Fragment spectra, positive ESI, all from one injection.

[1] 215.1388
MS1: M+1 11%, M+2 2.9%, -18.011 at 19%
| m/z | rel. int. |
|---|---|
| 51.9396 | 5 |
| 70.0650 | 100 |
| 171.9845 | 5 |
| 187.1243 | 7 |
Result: The ion is C10H19N2O3+. Likely class: Carboxylic acids and derivatives. It comes off at 12.5 min. Collision energy 50.
Annotated peaks: 70.0650 C4H8N+

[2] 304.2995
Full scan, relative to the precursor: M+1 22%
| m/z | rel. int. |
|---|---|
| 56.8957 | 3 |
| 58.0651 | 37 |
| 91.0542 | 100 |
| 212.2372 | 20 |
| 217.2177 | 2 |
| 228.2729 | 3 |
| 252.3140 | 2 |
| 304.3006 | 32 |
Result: The ion is C21H38N+. Likely class: Benzene and substituted derivatives. It comes off at 12.5 min. Collision energy 50.
Annotated peaks: 58.0651 C3H8N+ | 91.0542 C7H7+ | 212.2372 C14H30N+ (loss of C7H8) | 304.3006 precursor

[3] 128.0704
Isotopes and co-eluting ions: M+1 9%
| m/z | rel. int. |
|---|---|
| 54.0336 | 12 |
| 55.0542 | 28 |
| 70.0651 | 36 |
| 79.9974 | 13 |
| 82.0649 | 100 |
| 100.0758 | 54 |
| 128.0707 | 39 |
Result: The ion is C6H10NO2+. It comes off at 12.6 min. Collision energy 50.
Annotated peaks: 54.0336 C3H4N+ (loss of C3H6O2) | 55.0542 C4H7+ (loss of C2H3NO2) | 70.0651 C4H8N+ (loss of C2H2O2) | 82.0649 C5H8N+ (loss of CH2O2) | 100.0758 C5H10NO+ (loss of CO) | 128.0707 precursor

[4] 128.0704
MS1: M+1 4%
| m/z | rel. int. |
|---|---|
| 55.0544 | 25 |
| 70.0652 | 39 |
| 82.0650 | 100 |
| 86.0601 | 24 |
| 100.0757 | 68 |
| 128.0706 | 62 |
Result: C6H10NO2+; most likely C6H9NO2 as [M+H]+. No structure assigned. It comes off at 12.5 min. Collision energy 50.
Annotated peaks: 55.0544 C4H7+ (loss of C2H3NO2) | 70.0652 C4H8N+ (loss of C2H2O2) | 82.0650 C5H8N+ (loss of CH2O2) | 86.0601 C4H8NO+ (loss of C2H2O) | 100.0757 C5H10NO+ (loss of CO) | 128.0706 precursor

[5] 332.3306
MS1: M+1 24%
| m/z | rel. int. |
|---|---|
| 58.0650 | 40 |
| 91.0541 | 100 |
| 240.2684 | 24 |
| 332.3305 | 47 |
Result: The ion is C23H42N+. Likely class: Benzene and substituted derivatives. It comes off at 12.5 min. Collision energy 50.
Annotated peaks: 58.0650 C3H8N+ | 91.0541 C7H7+ | 240.2684 C16H34N+ (loss of C7H8) | 332.3305 precursor

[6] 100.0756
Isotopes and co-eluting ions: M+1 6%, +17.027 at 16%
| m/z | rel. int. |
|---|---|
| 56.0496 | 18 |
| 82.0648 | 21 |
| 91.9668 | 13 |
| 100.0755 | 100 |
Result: The ion is C5H10NO+. It comes off at 12.5 min. Collision energy 50.
Annotated peaks: 56.0496 C3H6N+ (loss of C2H4O) | 82.0648 C5H8N+ (loss of H2O) | 100.0755 precursor

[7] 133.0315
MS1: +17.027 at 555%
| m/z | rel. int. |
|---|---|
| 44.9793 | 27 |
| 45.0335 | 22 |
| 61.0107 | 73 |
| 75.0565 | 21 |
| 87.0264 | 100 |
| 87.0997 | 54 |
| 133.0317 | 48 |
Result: The ion is C5H9O2S+. It comes off at 12.6 min. Collision energy 50.
Possible structures for C5H8O2S [M+H]+ (probability): 3-methylsulfanyloxolan-2-one, CSC1CCOC1=O, p=18% | not listed, p=82%
Annotated peaks: 44.9793 CHS+ (loss of C4H8O2) | 45.0335 C2H5O+ (loss of C3H4OS) | 61.0107 C2H5S+ (loss of C3H4O2) | 87.0264 C4H7S+ (loss of CH2O2) | 133.0317 precursor

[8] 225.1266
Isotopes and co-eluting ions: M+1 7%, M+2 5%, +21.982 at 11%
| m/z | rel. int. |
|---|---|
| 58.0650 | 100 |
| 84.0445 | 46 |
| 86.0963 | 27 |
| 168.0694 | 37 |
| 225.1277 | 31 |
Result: The ion is C8H21N2O3S+. Likely class: Organic sulfonic acids and derivatives. It comes off at 12.5 min. Collision energy 50.
Possible structures for C8H21N2O3S [M]+ (probability): 3-aminopropyl-dimethyl-(3-sulfopropyl)azanium, C[N+](C)(CCCN)CCCS(=O)(=O)O, p=30% | not listed, p=70%
Annotated peaks: 58.0650 C3H8N+ | 84.0445 C4H6NO+ | 86.0963 C5H12N+ | 168.0694 C5H14NO3S+ (loss of C3H7N) | 225.1277 precursor

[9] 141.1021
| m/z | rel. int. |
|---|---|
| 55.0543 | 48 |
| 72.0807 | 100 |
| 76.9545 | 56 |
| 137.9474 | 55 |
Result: The ion is C7H13N2O+. It comes off at 12.5 min. Collision energy 50.
Annotated peaks: 55.0543 C4H7+ (loss of C3H6N2O) | 72.0807 C4H10N+ (loss of C3H3NO)

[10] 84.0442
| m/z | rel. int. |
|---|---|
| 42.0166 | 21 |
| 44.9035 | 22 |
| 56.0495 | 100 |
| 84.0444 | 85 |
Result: The ion is C4H6NO+. It comes off at 12.5 min. Collision energy 50.
Annotated peaks: 56.0495 C3H6N+ (loss of CO) | 84.0444 precursor

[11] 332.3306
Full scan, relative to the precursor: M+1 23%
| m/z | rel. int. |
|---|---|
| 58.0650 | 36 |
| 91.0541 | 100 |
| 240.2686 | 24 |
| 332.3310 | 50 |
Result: Benzyl-dimethyl-tetradecylammonium, CCCCCCCCCCCCCC[N+](C)(C)Cc1ccccc1 or a close isomer (C23H42N, [M]+). Likely class: Benzene and substituted derivatives. It comes off at 12.6 min. Collision energy 50.
Possible structures for C23H42N [M]+ (probability): Benzyl-dimethyl-tetradecylammonium, CCCCCCCCCCCCCC[N+](C)(C)Cc1ccccc1, p=97% | not listed, p=3%
Annotated peaks: 58.0650 C3H8N+ | 91.0541 C7H7+ | 240.2686 C16H34N+ (loss of C7H8) | 332.3310 precursor

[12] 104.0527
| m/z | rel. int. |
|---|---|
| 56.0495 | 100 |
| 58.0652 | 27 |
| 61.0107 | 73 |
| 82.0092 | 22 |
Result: The ion is C4H10NS+. Possibly formed in the source. It comes off at 12.5 min. Collision energy 50.
Annotated peaks: 56.0495 C3H6N+ (loss of CH4S) | 58.0652 C3H8N+ (loss of CH2S) | 61.0107 C2H5S+ (loss of C2H5N)

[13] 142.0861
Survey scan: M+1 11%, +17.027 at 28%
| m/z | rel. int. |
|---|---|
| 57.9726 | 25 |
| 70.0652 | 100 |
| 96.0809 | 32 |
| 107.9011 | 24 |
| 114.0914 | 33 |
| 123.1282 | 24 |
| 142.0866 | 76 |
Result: The ion is C7H12NO2+. It comes off at 12.5 min. Collision energy 50.
Possible structures for C7H11NO2 [M+H]+ (probability): CC1OC(=O)C2CCCN12, p=13% | not listed, p=87%
Annotated peaks: 70.0652 C4H8N+ (loss of C3H4O2) | 96.0809 C6H10N+ (loss of CH2O2) | 114.0914 C6H12NO+ (loss of CO) | 142.0866 precursor

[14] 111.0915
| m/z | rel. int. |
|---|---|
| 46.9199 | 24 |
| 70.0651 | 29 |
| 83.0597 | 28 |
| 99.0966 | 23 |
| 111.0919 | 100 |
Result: The ion is C6H11N2+. It comes off at 12.5 min. Collision energy 50.
Annotated peaks: 70.0651 C4H8N+ (loss of C2H3N) | 83.0597 C4H7N2+ (loss of C2H4) | 111.0919 precursor

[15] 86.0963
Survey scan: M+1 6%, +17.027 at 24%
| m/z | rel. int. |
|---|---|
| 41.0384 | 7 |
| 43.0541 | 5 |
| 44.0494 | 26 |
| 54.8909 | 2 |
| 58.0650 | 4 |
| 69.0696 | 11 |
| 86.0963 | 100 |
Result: The ion is C5H12N+. Possibly formed in the source. It comes off at 12.5 min. Collision energy 50.
Annotated peaks: 41.0384 C3H5+ (loss of C2H7N) | 43.0541 C3H7+ (loss of C2H5N) | 44.0494 C2H6N+ (loss of C3H6) | 58.0650 C3H8N+ (loss of C2H4) | 69.0696 C5H9+ (loss of NH3) | 86.0963 precursor

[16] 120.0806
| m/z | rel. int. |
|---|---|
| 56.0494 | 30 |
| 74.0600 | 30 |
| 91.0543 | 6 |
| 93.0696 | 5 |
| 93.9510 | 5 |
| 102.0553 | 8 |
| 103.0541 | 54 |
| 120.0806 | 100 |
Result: The ion is C8H10N+. It comes off at 12.5 min. Collision energy 50.
Annotated peaks: 56.0494 C3H6N+ (loss of C5H4) | 91.0543 C7H7+ (loss of CH3N) | 93.0696 C7H9+ (loss of HCN) | 103.0541 C8H7+ (loss of NH3) | 120.0806 precursor

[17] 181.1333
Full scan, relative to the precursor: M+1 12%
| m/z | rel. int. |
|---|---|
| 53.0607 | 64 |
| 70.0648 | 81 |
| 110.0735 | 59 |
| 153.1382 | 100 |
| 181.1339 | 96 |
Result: The ion is C10H17N2O+. It comes off at 12.5 min. Collision energy 50.
Possible structures for C10H16N2O [M+H]+ (probability): Smipine, O=CN1CCCCC1C1=NCCC1, p=26% | 2-(3,4-dihydro-2H-pyrrol-4-yl)piperidine-1-carbaldehyde, O=CN1CCCCC1C1C=NCC1, p=12% | not listed, p=62%
Annotated peaks: 70.0648 C4H8N+ | 153.1382 C9H17N2+ (loss of CO) | 181.1339 precursor

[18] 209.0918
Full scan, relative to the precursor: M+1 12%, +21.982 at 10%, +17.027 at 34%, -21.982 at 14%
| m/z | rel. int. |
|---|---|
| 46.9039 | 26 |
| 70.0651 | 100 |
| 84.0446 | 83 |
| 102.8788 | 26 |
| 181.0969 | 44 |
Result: The ion is C10H13N2O3+. Likely class: Carboxylic acids and derivatives. It comes off at 12.5 min. Collision energy 50.
Annotated peaks: 70.0651 C4H8N+ | 84.0446 C4H6NO+ | 181.0969 C9H13N2O2+ (loss of CO)

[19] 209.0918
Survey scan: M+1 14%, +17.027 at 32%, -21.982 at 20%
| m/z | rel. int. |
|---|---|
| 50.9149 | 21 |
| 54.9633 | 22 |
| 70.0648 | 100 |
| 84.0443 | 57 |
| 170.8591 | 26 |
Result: The ion is C10H13N2O3+. Likely class: Carboxylic acids and derivatives. It comes off at 12.6 min. Collision energy 50.
Annotated peaks: 70.0648 C4H8N+ | 84.0443 C4H6NO+

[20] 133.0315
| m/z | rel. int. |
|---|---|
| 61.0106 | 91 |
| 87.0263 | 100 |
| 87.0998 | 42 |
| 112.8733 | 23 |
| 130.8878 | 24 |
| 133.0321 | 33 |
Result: The ion is C5H9O2S+. It comes off at 12.5 min. Collision energy 50.
Annotated peaks: 61.0106 C2H5S+ (loss of C3H4O2) | 87.0263 C4H7S+ (loss of CH2O2) | 133.0321 precursor

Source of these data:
MS platform: Thermo Orbitrap Exploris 240
Run type: blank
Run details: material: Bacterial cells
Data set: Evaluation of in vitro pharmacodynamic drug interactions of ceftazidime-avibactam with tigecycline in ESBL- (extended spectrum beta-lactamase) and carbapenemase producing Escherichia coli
